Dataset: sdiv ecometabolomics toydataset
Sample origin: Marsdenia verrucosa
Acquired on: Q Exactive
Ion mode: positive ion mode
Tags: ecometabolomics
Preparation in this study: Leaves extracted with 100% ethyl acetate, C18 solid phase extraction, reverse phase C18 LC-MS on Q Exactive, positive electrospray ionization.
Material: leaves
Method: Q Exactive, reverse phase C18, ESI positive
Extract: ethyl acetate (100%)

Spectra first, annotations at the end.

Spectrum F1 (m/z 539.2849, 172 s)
strong (>30%): 327.1954 [C21H27O3+] 345.2063 [C21H29O4+ loss of C7H14O6] 309.1848
medium (5-30%): 95.0864 [C7H11+] 291.1742 [C21H23O+] 301.1789 281.1898 [C20H25O+] 93.0703 [C7H9+] 187.1119 [C13H15O+] 283.1687 405.2261 263.1786 111.0445 [C6H7O2+] 107.0861 [C8H11+] 131.0858 [C10H11+] 265.1593 [C19H21O+] 173.0956 133.1014
Spectrum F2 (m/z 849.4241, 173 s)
strong (>30%): 849.4249 [C42H66NaO16+ precursor]
medium (5-30%): 789.4035 [C40H62NaO14+ loss of C2H4O2] 673.3561 [C35H54NaO11+ loss of C7H12O5] 85.0293 [C4H5O2+] 69.0344 [C4H5O+] 113.0607 [C6H9O2+] 95.0498 [C6H7O+]
weak (<5%): 139.0372 [C5H8NaO3+] 733.3719 59.0502 [C3H7O+] 97.0653 [C6H9O+] 99.0448 [C5H7O2+] 145.0862 [C7H13O3+] 809.2549 293.1917 [C21H25O+] 723.7427 85.0661 [C5H9O+] 191.2394
Spectrum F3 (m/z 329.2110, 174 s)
strong (>30%): 329.2118 [C21H29O3+ precursor] 311.2013 [C21H27O2+ loss of H2O] 293.1901 [C21H25O+ loss of 2 H2O] 107.0863 [C8H11+]
medium (5-30%): 165.0914 145.1016 [C11H13+ loss of C10H16O3] 157.1020 [C12H13+ loss of C9H16O3] 143.0860 [C11H11+ loss of C10H18O3] 195.1184 [C15H15+ loss of C6H14O3] 235.1484 [C18H19+ loss of C3H10O3] 81.0707 [C6H9+] 149.0968 105.0707 [C8H9+] 95.0864 [C7H11+] 131.0862 [C10H11+ loss of C11H18O3] 121.1022 223.1493 151.1125

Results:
F1 (539.2849): Composition C28H43O10+; not identified further.
F2 (849.4241): C42H66NaO16+; most likely C42H66O16 as [M+Na]+. No structure assigned.
Structure candidates for C42H66O16 [M+Na]+, most likely first: 13% COC1CC(OC2C(O)CC(OC3C(O)CC(OC4CCC5(C)C(=CCC6(O)C5CC(OC(C)=O)C5(C)C(O)(C(C)=O)CCC65O)C4)OC3C)OC2C)OC(C)C1O; 87% something else
F3 (329.2110): Level 3: related to the [M+H-H2O]+ ion of Gitoxigenin, CC12CCC(O)CC1CCC1C2CCC2(C)C(C3=CC(=O)OC3)C(O)CC12O, with -C2H4O (-44.0262 Da). That gives C21H29O3+. The formula is firmer than the structure.
